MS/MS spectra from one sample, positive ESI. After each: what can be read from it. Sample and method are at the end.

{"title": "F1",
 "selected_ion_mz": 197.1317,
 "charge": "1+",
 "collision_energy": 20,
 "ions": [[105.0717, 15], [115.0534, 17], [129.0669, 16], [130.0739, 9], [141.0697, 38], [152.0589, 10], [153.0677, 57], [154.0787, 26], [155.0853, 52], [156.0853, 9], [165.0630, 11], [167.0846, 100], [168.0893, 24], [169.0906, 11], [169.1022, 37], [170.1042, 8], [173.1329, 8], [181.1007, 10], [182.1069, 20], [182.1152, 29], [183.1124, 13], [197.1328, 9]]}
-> Fragment formulas: 167.0846 C13H11+, 155.0853 C12H11+. Composition C15H17+; not identified further. RT = 0.9 min

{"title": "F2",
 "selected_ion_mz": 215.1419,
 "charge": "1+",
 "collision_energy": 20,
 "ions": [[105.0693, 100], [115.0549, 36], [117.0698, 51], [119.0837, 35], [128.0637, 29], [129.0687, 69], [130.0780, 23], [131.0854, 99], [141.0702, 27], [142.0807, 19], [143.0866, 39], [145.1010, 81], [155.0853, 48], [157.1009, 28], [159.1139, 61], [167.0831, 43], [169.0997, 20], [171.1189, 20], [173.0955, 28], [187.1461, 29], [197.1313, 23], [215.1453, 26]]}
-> Assigned ions: 145.1010 C11H13+, 131.0854 C10H11+, 105.0693 C8H9+. Composition C15H19O+; not identified further. Class: Prenol lipids. RT = 0.8 min

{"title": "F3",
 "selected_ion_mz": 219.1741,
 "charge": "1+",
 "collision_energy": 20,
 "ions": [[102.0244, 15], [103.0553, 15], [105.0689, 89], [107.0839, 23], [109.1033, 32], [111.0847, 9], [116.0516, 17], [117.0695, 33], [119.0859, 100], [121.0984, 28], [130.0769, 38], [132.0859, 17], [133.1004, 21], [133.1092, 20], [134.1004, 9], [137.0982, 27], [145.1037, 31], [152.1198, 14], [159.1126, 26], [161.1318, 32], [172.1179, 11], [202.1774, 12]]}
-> Composition C15H23O+; not identified further. RT = 0.6 min.
Possible structures for C15H22O [M+H]+ (probability): Buddledin C, C=C1CCC=C(C)C(=O)CC2C1CC2(C)C: 14% | something else: 86%

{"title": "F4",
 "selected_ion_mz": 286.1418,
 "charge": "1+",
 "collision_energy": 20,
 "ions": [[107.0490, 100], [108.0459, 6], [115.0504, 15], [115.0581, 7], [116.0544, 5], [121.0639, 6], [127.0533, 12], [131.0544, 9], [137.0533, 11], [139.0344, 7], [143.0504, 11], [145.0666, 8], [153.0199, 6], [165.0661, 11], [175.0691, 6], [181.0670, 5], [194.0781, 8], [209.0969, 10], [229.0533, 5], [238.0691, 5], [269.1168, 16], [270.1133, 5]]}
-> Main product ions: 269.1168 C17H17O3+, 127.0533 C10H7+, 107.0490 C7H7O+. Composition C17H20NO3+; not identified further. Class: Isoquinolines and derivatives. RT = 0.3 min

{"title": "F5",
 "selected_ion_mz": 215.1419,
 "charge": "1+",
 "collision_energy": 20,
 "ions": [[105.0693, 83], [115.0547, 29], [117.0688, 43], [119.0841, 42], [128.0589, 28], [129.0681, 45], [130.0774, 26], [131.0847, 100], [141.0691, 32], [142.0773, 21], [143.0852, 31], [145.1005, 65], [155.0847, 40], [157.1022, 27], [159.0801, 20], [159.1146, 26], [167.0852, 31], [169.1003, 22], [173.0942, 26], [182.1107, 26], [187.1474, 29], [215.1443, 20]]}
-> Fragments: 155.0847 C12H11+, 145.1005 C11H13+, 141.0691 C11H9+, 131.0847 C10H11+, 117.0688 C9H9+, 105.0693 C8H9+. Composition C15H19O+; not identified further. Class: Prenol lipids. RT = 0.8 min

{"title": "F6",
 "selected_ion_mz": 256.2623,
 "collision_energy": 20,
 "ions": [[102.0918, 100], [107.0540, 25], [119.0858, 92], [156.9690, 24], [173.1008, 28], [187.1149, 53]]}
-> No confident match or formula. RT = 2.4 min

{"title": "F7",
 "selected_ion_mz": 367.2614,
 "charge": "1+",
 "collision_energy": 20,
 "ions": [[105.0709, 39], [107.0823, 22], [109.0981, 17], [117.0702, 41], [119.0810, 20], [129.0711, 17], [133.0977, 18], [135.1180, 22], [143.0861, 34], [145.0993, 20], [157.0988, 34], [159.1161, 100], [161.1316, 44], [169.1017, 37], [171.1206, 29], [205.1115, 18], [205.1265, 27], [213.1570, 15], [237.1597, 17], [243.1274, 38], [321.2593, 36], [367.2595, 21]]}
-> Fragments: 161.1316 C12H17+, 159.1161 C12H15+. Composition C25H35O2+; not identified further. RT = 1.5 min

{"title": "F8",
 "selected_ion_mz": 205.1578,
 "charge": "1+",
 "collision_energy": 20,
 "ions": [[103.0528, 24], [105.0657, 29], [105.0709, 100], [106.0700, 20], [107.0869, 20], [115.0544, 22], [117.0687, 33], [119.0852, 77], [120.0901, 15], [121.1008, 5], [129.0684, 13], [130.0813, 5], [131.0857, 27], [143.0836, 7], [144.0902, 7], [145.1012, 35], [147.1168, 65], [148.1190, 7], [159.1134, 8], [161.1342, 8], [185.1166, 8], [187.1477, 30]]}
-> Fragments: 147.1168 C11H15+, 145.1012 C11H13+, 119.0852 C9H11+, 105.0709 C8H9+. Composition C14H21O+; not identified further. RT = 0.8 min

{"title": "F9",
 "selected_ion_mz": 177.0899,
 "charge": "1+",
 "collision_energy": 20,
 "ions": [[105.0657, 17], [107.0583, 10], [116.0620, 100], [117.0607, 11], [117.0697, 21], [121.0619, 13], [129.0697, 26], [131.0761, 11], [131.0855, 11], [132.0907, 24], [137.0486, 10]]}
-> Main product ions: 131.0855 C10H11+, 129.0697 C10H9+, 117.0697 C9H9+. Composition C11H13O2+; not identified further. RT = 0.9 min.
Possible structures for C11H12O2 [M+H]+ (probability): 4-(4-methylphenyl)oxolan-2-one, Cc1ccc(C2COC(=O)C2)cc1: 14% | something else: 86%

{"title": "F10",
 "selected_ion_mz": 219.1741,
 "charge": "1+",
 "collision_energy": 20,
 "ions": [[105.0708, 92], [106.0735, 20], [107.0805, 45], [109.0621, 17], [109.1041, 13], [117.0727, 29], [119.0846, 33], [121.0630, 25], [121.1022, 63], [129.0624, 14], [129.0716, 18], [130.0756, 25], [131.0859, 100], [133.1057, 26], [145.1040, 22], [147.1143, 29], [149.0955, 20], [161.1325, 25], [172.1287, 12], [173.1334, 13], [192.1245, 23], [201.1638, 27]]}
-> Fragment formulas: 131.0859 C10H11+, 119.0846 C9H11+, 105.0708 C8H9+. Composition C15H23O+; not identified further. RT = 0.6 min

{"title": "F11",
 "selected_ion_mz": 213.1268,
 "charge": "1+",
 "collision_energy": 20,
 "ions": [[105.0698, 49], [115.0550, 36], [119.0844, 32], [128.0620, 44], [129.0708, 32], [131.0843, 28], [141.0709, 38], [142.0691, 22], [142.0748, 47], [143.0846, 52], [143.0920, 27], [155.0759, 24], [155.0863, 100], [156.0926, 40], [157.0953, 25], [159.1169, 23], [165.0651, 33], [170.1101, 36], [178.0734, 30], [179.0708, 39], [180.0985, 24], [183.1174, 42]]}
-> Peaks explained: 183.1174 C14H15+, 155.0863 C12H11+, 143.0846 C11H11+, 141.0709 C11H9+, 115.0550 C9H7+, 105.0698 C8H9+. Composition C15H17O+; not identified further. RT = 0.6 min

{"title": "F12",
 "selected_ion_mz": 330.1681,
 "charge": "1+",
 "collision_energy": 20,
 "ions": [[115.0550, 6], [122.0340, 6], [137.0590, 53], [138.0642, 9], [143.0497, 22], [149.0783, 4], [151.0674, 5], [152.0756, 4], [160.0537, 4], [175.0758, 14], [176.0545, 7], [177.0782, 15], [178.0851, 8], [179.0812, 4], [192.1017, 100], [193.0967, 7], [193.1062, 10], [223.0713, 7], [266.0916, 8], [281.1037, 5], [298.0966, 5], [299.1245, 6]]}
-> Peaks explained: 192.1017 C11H14NO2+, 175.0758 C11H11O2+, 143.0497 C10H7O+, 137.0590 C8H9O2+. [M+H]+ of C19H23NO4. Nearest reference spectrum Reticuline, COc1ccc(CC2c3cc(O)c(OC)cc3CCN2C)cc1O; the fit is partial, so an isomer is as likely. Compound class: Isoquinolines and derivatives. RT = 0.3 min

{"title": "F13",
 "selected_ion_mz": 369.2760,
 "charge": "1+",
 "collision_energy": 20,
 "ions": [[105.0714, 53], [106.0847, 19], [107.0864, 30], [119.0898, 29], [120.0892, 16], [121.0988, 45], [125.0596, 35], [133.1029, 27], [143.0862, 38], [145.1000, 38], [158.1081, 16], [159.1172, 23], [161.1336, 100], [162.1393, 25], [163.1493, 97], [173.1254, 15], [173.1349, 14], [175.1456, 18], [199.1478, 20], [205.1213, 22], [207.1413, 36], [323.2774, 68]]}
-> Peaks explained: 163.1493 C12H19+, 161.1336 C12H17+, 145.1000 C11H13+, 143.0862 C11H11+. Composition C25H37O2+; not identified further. Class: Prenol lipids. RT = 2.6 min

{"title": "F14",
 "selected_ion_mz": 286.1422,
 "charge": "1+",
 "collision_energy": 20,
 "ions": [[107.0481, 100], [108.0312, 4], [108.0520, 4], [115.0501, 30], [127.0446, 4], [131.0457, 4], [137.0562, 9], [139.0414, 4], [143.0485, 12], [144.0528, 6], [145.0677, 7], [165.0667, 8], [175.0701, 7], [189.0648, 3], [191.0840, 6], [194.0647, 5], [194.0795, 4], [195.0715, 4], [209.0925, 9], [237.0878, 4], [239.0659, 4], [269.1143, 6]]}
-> Peaks explained: 143.0485 C10H7O+, 107.0481 C7H7O+. Composition C17H20NO3+; not identified further. Class: Isoquinolines and derivatives. RT = 0.2 min

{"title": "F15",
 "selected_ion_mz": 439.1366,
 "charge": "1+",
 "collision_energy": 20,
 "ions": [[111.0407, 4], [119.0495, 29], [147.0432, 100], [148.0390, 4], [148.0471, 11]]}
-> Assigned ions: 147.0432 C9H7O2+, 119.0495 C8H7O+. Composition C24H23O8+; not identified further. RT = 0.5 min

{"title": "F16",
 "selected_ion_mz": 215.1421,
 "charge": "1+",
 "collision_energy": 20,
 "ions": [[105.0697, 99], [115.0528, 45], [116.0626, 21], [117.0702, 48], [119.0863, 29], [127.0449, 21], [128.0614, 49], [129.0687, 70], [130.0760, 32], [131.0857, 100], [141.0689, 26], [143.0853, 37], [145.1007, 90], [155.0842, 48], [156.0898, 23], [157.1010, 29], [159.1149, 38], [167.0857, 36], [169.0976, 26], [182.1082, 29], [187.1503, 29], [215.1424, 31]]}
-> Assigned ions: 145.1007 C11H13+, 143.0853 C11H11+, 131.0857 C10H11+, 129.0687 C10H9+, 117.0702 C9H9+, 105.0697 C8H9+. Composition C15H19O+; not identified further. Class: Prenol lipids. RT = 0.7 min

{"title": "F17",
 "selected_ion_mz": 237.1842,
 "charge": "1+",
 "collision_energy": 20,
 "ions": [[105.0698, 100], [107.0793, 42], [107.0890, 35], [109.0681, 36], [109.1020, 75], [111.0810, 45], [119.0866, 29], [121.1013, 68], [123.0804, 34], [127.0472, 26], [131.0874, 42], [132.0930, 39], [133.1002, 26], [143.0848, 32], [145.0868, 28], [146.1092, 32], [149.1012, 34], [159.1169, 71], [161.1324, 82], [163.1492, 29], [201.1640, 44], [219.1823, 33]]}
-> Main product ions: 201.1640 C15H21+, 161.1324 C12H17+, 159.1169 C12H15+, 111.0810 C7H11O+, 109.1020 C8H13+, 105.0698 C8H9+. Composition C15H25O2+; not identified further. RT = 0.6 min

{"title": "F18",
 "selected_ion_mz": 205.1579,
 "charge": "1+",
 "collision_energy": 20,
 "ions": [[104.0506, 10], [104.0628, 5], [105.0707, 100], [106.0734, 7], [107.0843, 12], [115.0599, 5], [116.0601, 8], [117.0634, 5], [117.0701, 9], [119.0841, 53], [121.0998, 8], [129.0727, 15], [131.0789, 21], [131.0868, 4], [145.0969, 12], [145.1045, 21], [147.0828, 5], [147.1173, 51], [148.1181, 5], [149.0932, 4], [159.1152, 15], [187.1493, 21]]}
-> Composition C14H21O+; not identified further. This ion alone may not settle the call. RT = 0.8 min

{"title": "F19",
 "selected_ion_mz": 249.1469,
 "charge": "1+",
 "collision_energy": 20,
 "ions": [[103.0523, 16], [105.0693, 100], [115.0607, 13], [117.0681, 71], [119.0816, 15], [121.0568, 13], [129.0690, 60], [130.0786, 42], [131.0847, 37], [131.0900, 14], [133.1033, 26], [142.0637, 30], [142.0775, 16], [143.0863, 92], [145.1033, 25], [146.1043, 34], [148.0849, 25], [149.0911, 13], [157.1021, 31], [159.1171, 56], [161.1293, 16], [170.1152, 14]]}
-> Main product ions: 159.1171 C12H15+, 157.1021 C12H13+, 143.0863 C11H11+, 131.0847 C10H11+, 129.0690 C10H9+, 105.0693 C8H9+. Composition C15H21O3+; not identified further. RT = 0.5 min

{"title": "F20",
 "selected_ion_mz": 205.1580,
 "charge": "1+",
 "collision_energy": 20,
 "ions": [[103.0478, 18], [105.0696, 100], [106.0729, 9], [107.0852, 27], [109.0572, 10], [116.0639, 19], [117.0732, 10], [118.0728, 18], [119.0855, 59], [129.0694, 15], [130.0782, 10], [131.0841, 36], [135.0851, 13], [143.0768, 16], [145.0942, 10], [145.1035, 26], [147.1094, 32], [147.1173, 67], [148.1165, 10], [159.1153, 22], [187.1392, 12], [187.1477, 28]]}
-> Composition C14H21O+; not identified further. This ion alone may not settle the call. RT = 0.8 min

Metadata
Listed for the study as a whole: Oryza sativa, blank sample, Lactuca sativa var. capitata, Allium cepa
Mass spectrometer: Waters Xevo G2 Q-Tof
Sample metadata: organism: Laurus nobilis; tissue: leaf
Study: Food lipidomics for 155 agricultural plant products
